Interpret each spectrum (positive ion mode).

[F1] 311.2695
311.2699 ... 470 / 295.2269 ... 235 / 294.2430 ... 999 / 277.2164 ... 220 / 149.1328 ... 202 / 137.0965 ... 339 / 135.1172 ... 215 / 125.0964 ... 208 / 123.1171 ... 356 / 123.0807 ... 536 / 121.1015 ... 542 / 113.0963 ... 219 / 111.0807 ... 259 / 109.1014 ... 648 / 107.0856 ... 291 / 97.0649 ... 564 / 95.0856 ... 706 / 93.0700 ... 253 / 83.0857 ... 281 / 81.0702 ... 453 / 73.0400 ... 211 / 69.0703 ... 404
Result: Composition C18H35N2O2+; not identified further. RT 265 s.
Fragment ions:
  69.0703 C5H9+
  73.0400 C2H5N2O+
  81.0702 C6H9+
  83.0857 C6H11+
  93.0700 C7H9+
  95.0856 C7H11+
  97.0649 C6H9O+
  107.0856 C8H11+
  109.1014 C8H13+
  111.0807 C7H11O+
  113.0963 C7H13O+
  121.1015 C9H13+
  123.1171 C9H15+
  125.0964 C8H13O+
  135.1172 C10H15+
  137.0965 C9H13O+
  149.1328 C11H17+
  294.2430 C18H32NO2+ (loss of NH3)
  311.2699 C18H35N2O2+ precursor

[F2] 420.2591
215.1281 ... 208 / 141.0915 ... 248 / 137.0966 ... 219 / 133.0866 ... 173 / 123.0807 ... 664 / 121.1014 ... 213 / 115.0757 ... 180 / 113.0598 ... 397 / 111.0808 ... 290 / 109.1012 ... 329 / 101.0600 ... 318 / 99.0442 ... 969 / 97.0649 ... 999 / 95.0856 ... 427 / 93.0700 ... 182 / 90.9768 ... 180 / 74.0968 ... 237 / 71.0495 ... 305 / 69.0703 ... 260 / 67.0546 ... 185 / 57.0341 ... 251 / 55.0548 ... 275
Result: Composition C20H38NO8+; not identified further. RT 264 s.
Fragment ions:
  55.0548 C4H7+
  57.0341 C3H5O+
  67.0546 C5H7+
  69.0703 C5H9+
  71.0495 C4H7O+
  93.0700 C7H9+
  95.0856 C7H11+
  97.0649 C6H9O+
  99.0442 C5H7O2+
  101.0600 C5H9O2+
  109.1012 C8H13+
  111.0808 C7H11O+
  113.0598 C6H9O2+
  115.0757 C6H11O2+
  121.1014 C9H13+
  133.0866 C6H13O3+
  137.0966 C9H13O+
  141.0915 C8H13O2+
  215.1281 C11H19O4+

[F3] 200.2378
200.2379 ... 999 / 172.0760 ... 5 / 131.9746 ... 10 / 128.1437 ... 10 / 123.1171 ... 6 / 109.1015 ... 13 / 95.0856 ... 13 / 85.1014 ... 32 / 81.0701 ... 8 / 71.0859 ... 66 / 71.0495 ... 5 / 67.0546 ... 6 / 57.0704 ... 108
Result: Composition C13H30N+; not identified further. Class: Organonitrogen compounds. RT 263 s.
Fragment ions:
  57.0704 C4H9+
  71.0859 C5H11+
  85.1014 C6H13+
  128.1437 C8H18N+ (loss of C5H12)
  200.2379 C13H30N+ precursor

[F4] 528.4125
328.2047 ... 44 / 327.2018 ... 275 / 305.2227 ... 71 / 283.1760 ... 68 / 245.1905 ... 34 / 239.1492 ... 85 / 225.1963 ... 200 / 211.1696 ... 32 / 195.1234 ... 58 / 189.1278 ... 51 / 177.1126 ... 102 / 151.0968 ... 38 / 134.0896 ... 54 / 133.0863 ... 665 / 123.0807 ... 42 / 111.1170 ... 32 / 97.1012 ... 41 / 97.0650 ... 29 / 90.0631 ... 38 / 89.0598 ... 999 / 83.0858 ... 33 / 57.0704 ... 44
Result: Ion C26H58NO9+, likely [M+NH4]+ of C26H54O9; structure open. RT 265 s.
Fragment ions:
  57.0704 C4H9+
  89.0598 C4H9O2+
  97.1012 C7H13+
  133.0863 C6H13O3+
  177.1126 C8H17O4+
  189.1278 C13H17O+
  195.1234 C8H19O5+
  239.1492 C10H23O6+
  283.1760 C12H27O7+
  327.2018 C14H31O8+
Possible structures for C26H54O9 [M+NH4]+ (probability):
  CCCCCCCCCCC(O)COCCOCCOCCOCCOCCOCCOCCO (0.15)
  OCCCCCCCCCCCCOCCOCCOCCOCCOCCOCCOCCO (in silico) (0.05)
  CCCCCCCCCCCC(O)OCCOCCOCCOCCOCCOCCOCCO (in silico) (0.03)
  other (0.77)

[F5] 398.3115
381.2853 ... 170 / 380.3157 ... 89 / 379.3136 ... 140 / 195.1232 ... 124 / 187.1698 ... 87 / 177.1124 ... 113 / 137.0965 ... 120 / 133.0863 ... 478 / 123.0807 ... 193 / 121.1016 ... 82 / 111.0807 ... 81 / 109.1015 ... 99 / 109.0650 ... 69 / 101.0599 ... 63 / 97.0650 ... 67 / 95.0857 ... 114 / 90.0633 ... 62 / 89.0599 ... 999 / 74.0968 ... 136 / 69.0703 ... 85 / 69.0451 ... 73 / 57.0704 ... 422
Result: Ion C19H44NO7+, likely [M+NH4]+ of C19H40O7; structure open. Class: Organooxygen compounds. RT 265 s.
Fragment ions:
  57.0704 C4H9+
  69.0703 C5H9+
  89.0599 C4H9O2+
  95.0857 C7H11+
  97.0650 C6H9O+
  101.0599 C5H9O2+
  109.0650 C7H9O+
  109.1015 C8H13+
  111.0807 C7H11O+
  121.1016 C9H13+
  133.0863 C6H13O3+
  137.0965 C9H13O+
  177.1124 C8H17O4+
  187.1698 C11H23O2+
  195.1232 C8H19O5+
  381.2853 C19H41O7+ (loss of NH3)
Possible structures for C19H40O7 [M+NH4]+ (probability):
  CCCCCCCOCCOCCOCCOCCOCCOCCO (0.26)
  other (0.74)

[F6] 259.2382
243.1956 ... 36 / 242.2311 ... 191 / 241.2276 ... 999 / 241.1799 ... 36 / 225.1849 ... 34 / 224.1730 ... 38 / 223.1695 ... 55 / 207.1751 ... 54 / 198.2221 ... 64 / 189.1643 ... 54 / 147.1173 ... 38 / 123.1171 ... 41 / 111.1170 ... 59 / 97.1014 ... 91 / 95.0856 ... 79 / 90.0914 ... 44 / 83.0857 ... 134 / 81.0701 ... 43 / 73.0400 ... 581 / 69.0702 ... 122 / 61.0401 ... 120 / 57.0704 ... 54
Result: Ion C14H31N2O2+, likely [M+H]+ of C14H30N2O2; structure open. RT 263 s.
Fragment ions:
  57.0704 C4H9+
  69.0702 C5H9+
  73.0400 C2H5N2O+
  81.0701 C6H9+
  83.0857 C6H11+
  90.0914 C4H12NO+
  95.0856 C7H11+
  97.1014 C7H13+
  111.1170 C8H15+
  123.1171 C9H15+
  198.2221 C13H28N+ (loss of CH3NO2)
  241.2276 C14H29N2O+ (loss of H2O)

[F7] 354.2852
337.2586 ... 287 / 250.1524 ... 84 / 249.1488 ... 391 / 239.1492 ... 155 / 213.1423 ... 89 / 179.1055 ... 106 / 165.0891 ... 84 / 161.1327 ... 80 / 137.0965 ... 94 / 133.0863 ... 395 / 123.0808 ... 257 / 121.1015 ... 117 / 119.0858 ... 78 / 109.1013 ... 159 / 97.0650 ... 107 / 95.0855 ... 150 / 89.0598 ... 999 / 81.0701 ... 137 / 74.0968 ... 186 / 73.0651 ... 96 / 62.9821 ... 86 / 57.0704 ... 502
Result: Ion C17H40NO6+, likely [M+NH4]+ of C17H36O6; structure open. RT 264 s.
Fragment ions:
  57.0704 C4H9+
  73.0651 C4H9O+
  81.0701 C6H9+
  89.0598 C4H9O2+
  95.0855 C7H11+
  97.0650 C6H9O+
  109.1013 C8H13+
  119.0858 C9H11+
  121.1015 C9H13+
  133.0863 C6H13O3+
  137.0965 C9H13O+
  161.1327 C12H17+
  239.1492 C10H23O6+
  337.2586 C17H37O6+ (loss of NH3)
Possible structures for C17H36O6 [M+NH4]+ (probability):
  2-[2-[2-[2-(2-heptoxyethoxy)ethoxy]ethoxy]ethoxy]ethanol, CCCCCCCOCCOCCOCCOCCOCCO (0.17)
  CCC(C)CCCOCCOCCOCCOCCOCCO (0.06)
  CC(C)CCCCOCCOCCOCCOCCOCCO (0.05)
  other (0.72)

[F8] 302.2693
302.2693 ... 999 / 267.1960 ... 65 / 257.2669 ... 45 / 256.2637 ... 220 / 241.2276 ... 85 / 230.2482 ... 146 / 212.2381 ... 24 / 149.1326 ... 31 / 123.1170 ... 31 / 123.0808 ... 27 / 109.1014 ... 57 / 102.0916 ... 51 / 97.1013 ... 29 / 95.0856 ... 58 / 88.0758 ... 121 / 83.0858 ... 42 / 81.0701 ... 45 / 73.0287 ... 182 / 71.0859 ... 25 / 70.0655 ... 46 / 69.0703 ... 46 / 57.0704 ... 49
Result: Composition C17H36NO3+; not identified further. RT 264 s.
Fragment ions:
  57.0704 C4H9+
  69.0703 C5H9+
  70.0655 C4H8N+
  71.0859 C5H11+
  73.0287 C3H5O2+
  81.0701 C6H9+
  83.0858 C6H11+
  88.0758 C4H10NO+
  95.0856 C7H11+
  97.1013 C7H13+
  102.0916 C5H12NO+
  109.1014 C8H13+
  123.1170 C9H15+
  149.1326 C11H17+
  212.2381 C14H30N+ (loss of C3H6O3)
  230.2482 C14H32NO+ (loss of C3H4O2)
  256.2637 C16H34NO+ (loss of CH2O2)
  302.2693 C17H36NO3+ precursor

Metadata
Mass spectrometer: Q Exactive
Study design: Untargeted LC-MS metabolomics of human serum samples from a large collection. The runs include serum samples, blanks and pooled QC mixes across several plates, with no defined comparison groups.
Run type: blank
Study: U19 T1000 Serum Untargeted Metabolomics
